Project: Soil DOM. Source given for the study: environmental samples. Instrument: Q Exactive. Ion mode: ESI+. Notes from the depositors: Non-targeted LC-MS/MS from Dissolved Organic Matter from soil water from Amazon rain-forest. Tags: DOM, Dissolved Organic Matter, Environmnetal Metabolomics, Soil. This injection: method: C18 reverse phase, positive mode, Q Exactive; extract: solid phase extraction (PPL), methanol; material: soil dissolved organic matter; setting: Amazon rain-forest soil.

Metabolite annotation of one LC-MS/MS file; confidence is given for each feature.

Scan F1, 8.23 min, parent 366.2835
81.070 13 C6H9+
97.064 8 C6H9O+
99.080 40 C6H11O+
101.096 10 C6H13O+
115.075 28 C6H11O2+
117.090 18 C6H13O2+
157.122 100 C9H17O2+
175.133 7 C9H19O3+
343.110 17
349.257 30 C18H37O6+ (loss of NH3)
Identity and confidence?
Ion C18H40NO6+, likely [M+NH4]+ of C18H36O6; structure open. (p = 0.95).
Candidates for C18H36O6 [M+NH4]+, with the chance of each: C=CCOCC(C)OCC(C)OCC(C)OCC(C)OCC(C)O (0.17) | CC1COC(C)COC(C)COC(C)COC(C)COC(C)CO1 (0.11) | 1,5,9,13,17,21-hexaoxacyclotetracosane, C1COCCCOCCCOCCCOCCCOCCCOC1 (0.07) | C=CCOC(C)COC(C)COC(C)COC(C)COC(C)CO (0.04) | something else (0.61)

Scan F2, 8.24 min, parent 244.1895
81.070 7 C6H9+
83.085 9 C6H11+
93.069 8 C7H9+
107.085 9 C8H11+
109.101 4 C8H13+
111.080 4 C7H11O+
121.101 5 C9H13+
149.096 4 C10H13O+ (loss of C3H13NO2)
149.132 30 C11H17+ (loss of C2H9NO3)
159.116 6 C12H15+ (loss of CH11NO3)
166.158 23 C11H20N+ (loss of C2H6O3)
167.142 14 C11H19O+ (loss of C2H7NO2)
177.127 4 C12H17O+ (loss of CH9NO2)
184.169 5 C11H22NO+ (loss of C2H4O2)
194.153 6 C12H20NO+ (loss of CH6O2)
212.164 100 C12H22NO2+ (loss of CH4O)
213.111 6
227.127 4
Which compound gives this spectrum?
Ion C13H26NO3+, likely [M+H]+ of C13H25NO3; structure open. Class: Fatty Acyls. (p = 0.99)

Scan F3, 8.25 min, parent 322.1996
206.117 2 C12H16NO2+
238.143 2 C13H20NO3+ (loss of C5H8O)
272.163 32 C17H22NO2+ (loss of CH6O2)
287.185 2
290.174 43 C17H24NO3+ (loss of CH4O)
304.189 4 C18H26NO3+ (loss of H2O)
322.200 100 precursor
Annotation?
Composition C18H28NO4+; not identified further. (p = 1.00).
Candidates for C18H27NO4 [M+H]+, with the chance of each: CCCC(=C1C(=O)CC(C)(C)C(C(=O)OC)C1=O)N1CCCC1 (0.11) | CCCC(=O)C1=C(N2CCCC2)CC(C)(C)C(C(=O)OC)C1=O (0.04) | something else (0.85)

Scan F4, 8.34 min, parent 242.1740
83.049 100 C5H7O+
83.085 4 C6H11+
100.112 13 C6H14N+
128.070 11 C6H10NO2+
210.148 91 C12H20NO2+ (loss of CH4O)
What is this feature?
Composition C13H24NO3+; not identified further. (p = 0.99)

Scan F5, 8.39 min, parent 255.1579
95.085 5 C7H11+
109.101 18 C8H13+
125.096 4 C8H13O+
137.096 6 C9H13O+
139.075 13 C8H11O2+
149.132 12 C11H17+
151.148 12 C11H19+
167.142 9 C11H19O+ (loss of C3H4O3)
191.142 4 C13H19O+ (loss of CH2O2 + H2O)
195.137 100 C12H19O2+ (loss of C2H4O2)
255.158 10 precursor
Best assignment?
Composition C14H23O4+; not identified further. (p = 0.99)

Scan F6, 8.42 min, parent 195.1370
93.070 24 C7H9+
95.085 42 C7H11+
107.085 28 C8H11+ (loss of C4H8O2)
109.101 100 C8H13+ (loss of C4H6O2)
110.989 26
111.080 42 C7H11O+ (loss of C5H8O)
112.978 45
121.101 37 C9H13+ (loss of C3H6O2)
123.116 15 C9H15+ (loss of C3H4O2)
125.096 42 C8H13O+ (loss of C4H6O)
130.989 89
135.043 32
136.047 73
139.075 37 C8H11O2+ (loss of C4H8)
149.132 75 C11H17+ (loss of CH2O2)
167.142 54 C11H19O+ (loss of CO)
177.163 44
195.137 62 precursor
Annotation?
Composition C12H19O2+; not identified further. (p = 1.00)

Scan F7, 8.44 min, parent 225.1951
83.085 6 C6H11+ (piece *C1CCCCC1)
100.112 42 C6H14N+ (piece *NC1CCCCC1)
143.117 8 C7H15N2O+ (piece *NC(=O)NC1CCCCC1)
225.195 100 precursor
Which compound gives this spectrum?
C13H24N2O, seen as [M+H]+; assigned to Dicyclohexylurea, O=C(NC1CCCCC1)NC1CCCCC1. (p = 0.98).
Candidates for C13H24N2O [M+H]+, with the chance of each: Dicyclohexylurea, O=C(NC1CCCCC1)NC1CCCCC1 (0.98) | something else (0.02)

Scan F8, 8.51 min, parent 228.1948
79.054 7 C6H7+
81.070 27 C6H9+
83.085 8 C6H11+
91.054 8 C7H7+
93.070 9 C7H9+
95.085 35 C7H11+
97.064 7 C6H9O+
105.069 7 C8H9+
109.101 7 C8H13+
119.085 12 C9H11+
133.101 13 C10H13+ (loss of C3H13NO2)
135.116 6 C10H15+ (loss of C3H11NO2)
161.132 19 C12H17+ (loss of CH9NO2)
178.158 5 C12H20N+ (loss of CH6O2)
179.142 7 C12H19O+ (loss of CH7NO)
196.169 26 C12H22NO+ (loss of CH4O)
211.168 14 C13H23O2+ (loss of NH3)
228.195 100 precursor
Best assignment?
Composition C13H26NO2+; not identified further. (p = 1.00)

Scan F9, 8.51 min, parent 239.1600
93.070 36 C7H9+
95.085 19 C7H11+
105.069 22 C8H9+
107.085 28 C8H11+
119.085 26 C9H11+
121.101 15 C9H13+
123.080 16 C8H11O+
147.080 16
147.117 22 C11H15+ (loss of C3H8O3)
157.169 88
161.132 46 C12H17+ (loss of C2H6O3)
165.090 21 C10H13O2+ (loss of C4H10O)
165.127 16 C11H17O+ (loss of C3H6O2)
179.142 100 C12H19O+ (loss of C2H4O2)
189.127 15 C13H17O+ (loss of CH6O2)
203.179 11
207.137 49 C13H19O2+ (loss of CH4O)
221.189 10
Identity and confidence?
Composition C14H23O3+; not identified further. (p = 0.91)

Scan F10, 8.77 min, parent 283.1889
125.059 5 C7H9O2+
153.054 13 C8H9O3+
181.122 8 C11H17O2+
191.106 7
209.116 100 C12H17O3+ (loss of C4H10O)
265.178 24 C16H25O3+ (loss of H2O)
What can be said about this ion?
Ion C16H27O4+, likely [M+H]+ of C16H26O4; structure open. (p = 0.94)

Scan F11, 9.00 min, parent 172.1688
85.101 1 C6H13+ (loss of C4H9NO)
88.075 20 C4H10NO+ (loss of C6H12)
89.071 2
90.074 1
102.091 11 C5H12NO+ (loss of C5H10)
107.950 1
116.106 5 C6H14NO+ (loss of C4H8)
130.965 1
148.976 4
172.169 100 precursor
Best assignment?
Ion C10H22NO+, likely [M+H]+ of C10H21NO; structure open. (p = 0.98).
Candidates for C10H21NO [M+H]+, with the chance of each: Decanamide, CCCCCCCCCC(N)=O (0.12) | N,N-Dimethyloctanamide, CCCCCCCC(=O)N(C)C (0.07) | something else (0.81)

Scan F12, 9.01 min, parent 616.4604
115.075 8 C6H11O2+
117.090 100 C6H13O2+
175.132 44 C9H19O3+
233.174 13 C12H25O4+
447.341 5
Best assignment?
PPG (10), CC(O)COC(C)COC(C)COC(C)COC(C)COC(C)COC(C)COC(C)COC(C)COC(C)CO or a close isomer (C30H62O11, [M+NH4]+). Class: Organooxygen compounds. (p = 0.93).
Candidates for C30H62O11 [M+NH4]+, with the chance of each: PPG (10), CC(O)COC(C)COC(C)COC(C)COC(C)COC(C)COC(C)COC(C)COC(C)COC(C)CO (0.47) | CC(O)COC(C)COC(C)COC(C)COC(C)COCC(C)OCC(C)OCC(C)OCC(C)OCC(C)O (0.10) | something else (0.43)

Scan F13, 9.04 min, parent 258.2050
81.070 11 C6H9+
83.085 8 C6H11+
93.069 4 C7H9+
95.085 10 C7H11+
97.101 6 C7H13+
107.085 10 C8H11+
121.101 7 C9H13+
163.147 24 C12H19+ (loss of C2H9NO3)
173.132 10 C13H17+ (loss of CH11NO3)
180.174 27 C12H22N+ (loss of C2H6O3)
181.158 11 C12H21O+ (loss of C2H7NO2)
198.184 4 C12H24NO+ (loss of C2H4O2)
208.169 6 C13H22NO+ (loss of CH6O2)
226.179 100 C13H24NO2+ (loss of CH4O)
Which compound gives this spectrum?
Composition C14H28NO3+; not identified further. (p = 1.00)

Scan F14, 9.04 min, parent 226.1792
81.070 27 C6H9+
83.085 22 C6H11+
84.959 23
91.054 14 C7H7+
93.069 12 C7H9+
95.085 23 C7H11+
97.101 18 C7H13+
107.085 22 C8H11+
121.101 19 C9H13+
143.996 12
162.007 34
163.147 37 C12H19+ (loss of CH5NO2)
173.132 10 C13H17+ (loss of 2 H2O + NH3)
180.174 77 C12H22N+ (loss of CH2O2)
181.158 13 C12H21O+ (loss of CH3NO)
198.184 9 C12H24NO+ (loss of CO)
208.168 11 C13H22NO+ (loss of H2O)
226.179 100 precursor
Annotation?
Composition C13H24NO2+; not identified further. (p = 1.00).
Candidates, with the chance of each: 13-amino-13-oxotridecanoic acid, NC(=O)CCCCCCCCCCCC(=O)O as [M+H-H2O]+ (in silico) (0.07) | 12-cyanododecanoic acid, N#CCCCCCCCCCCCC(=O)O as [M+H]+ (0.04) | something else (0.89)

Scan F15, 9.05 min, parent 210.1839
79.054 2 C6H7+
81.070 11 C6H9+
83.085 5 C6H11+
84.081 2 C5H10N+
86.955 2
93.069 4 C7H9+
95.085 15 C7H11+
97.101 3 C7H13+
107.085 3 C8H11+
109.101 6 C8H13+
119.085 2
121.101 2 C9H13+ (loss of C4H11NO)
133.100 3 C10H13+ (loss of C3H11NO)
163.148 4 C12H19+ (loss of CH5NO)
175.147 3 C13H19+ (loss of H2O + NH3)
182.190 2 C12H24N+ (loss of CO)
192.174 2 C13H22N+ (loss of H2O)
210.184 100 precursor
What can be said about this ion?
Composition C13H24NO+; not identified further. (p = 1.00)

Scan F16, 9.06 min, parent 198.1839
81.070 25 C6H9+
83.085 67 C6H11+
86.060 14 C4H8NO+
91.054 71
93.070 16 C7H9+
95.085 18 C7H11+
97.064 21 C6H9O+
97.101 46 C7H13+
100.075 19 C5H10NO+ (loss of C7H14)
107.085 31 C8H11+ (loss of C4H13NO)
111.080 15 C7H11O+ (loss of C5H13N)
114.091 21 C6H12NO+ (loss of C6H12)
121.101 21 C9H13+ (loss of C3H11NO)
125.096 17 C8H13O+ (loss of C4H11N)
128.106 14 C7H14NO+ (loss of C5H10)
163.148 89 C12H19+ (loss of H2O + NH3)
181.158 51 C12H21O+ (loss of NH3)
198.184 100 precursor
What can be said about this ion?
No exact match. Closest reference: 3-hydroxylauric acid, CCCCCCCCCC(O)CC(=O)O ([M+H-H2O]+ 199.1693), shifted by -0.9840 (+HN -O). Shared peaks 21, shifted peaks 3. Ion formula C12H24NO+. Reads as O replaced by NH (such as acid to amide). The scaffold is a hypothesis.

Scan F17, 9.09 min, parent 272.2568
86.060 4 C4H8NO+
100.075 13 C5H10NO+
104.070 4 C4H10NO2+
195.137 10
254.247 100 C16H32NO+ (loss of H2O)
255.159 6
272.257 52 precursor
Annotation?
Ion C16H34NO2+, likely [M+H]+ of C16H33NO2; structure open. (p = 0.79).
Candidates for C16H33NO2 [M+H]+, with the chance of each: CCCCCCCCCCCCN1CCOC(O)C1 (in silico) (0.11) | something else (0.89)

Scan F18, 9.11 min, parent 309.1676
161.095 4 C11H13O+
191.107 4 C12H15O2+
207.100 6 C12H15O3+
231.137 4 C15H19O2+ (loss of C2H6O3)
245.153 10 C16H21O2+ (loss of CH2O2 + H2O)
249.111 10 C14H17O4+ (loss of C3H8O)
291.158 82 C17H23O4+ (loss of H2O)
309.168 100 precursor
What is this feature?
Ion C17H25O5+, likely [M+H]+ of C17H24O5; structure open. (p = 0.99)

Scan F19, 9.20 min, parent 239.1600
119.085 7 C9H11+
133.101 11 C10H13+
147.116 5 C11H15+ (loss of C3H8O3)
161.132 77 C12H17+ (loss of C2H6O3)
171.116 10 C13H15+ (loss of CH8O3)
179.142 23 C12H19O+ (loss of C2H4O2)
189.127 83 C13H17O+ (loss of CH6O2)
207.137 100 C13H19O2+ (loss of CH4O)
239.163 10 precursor
Which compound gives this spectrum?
Composition C14H23O3+; not identified further. (p = 0.91)

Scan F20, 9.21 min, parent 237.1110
83.049 5 C5H7O+
111.044 22 C6H7O2+
125.059 7 C7H9O2+
153.054 21 C8H9O3+ (loss of C5H8O)
163.111 5 C11H15O+ (loss of C2H2O3)
181.049 6 C9H9O4+ (loss of C4H8)
181.121 11 C11H17O2+ (loss of C2O2)
191.106 16 C12H15O2+ (loss of CH2O2)
209.116 100 C12H17O3+ (loss of CO)
237.111 12 precursor
Best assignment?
Composition C13H17O4+; not identified further. (p = 0.99)
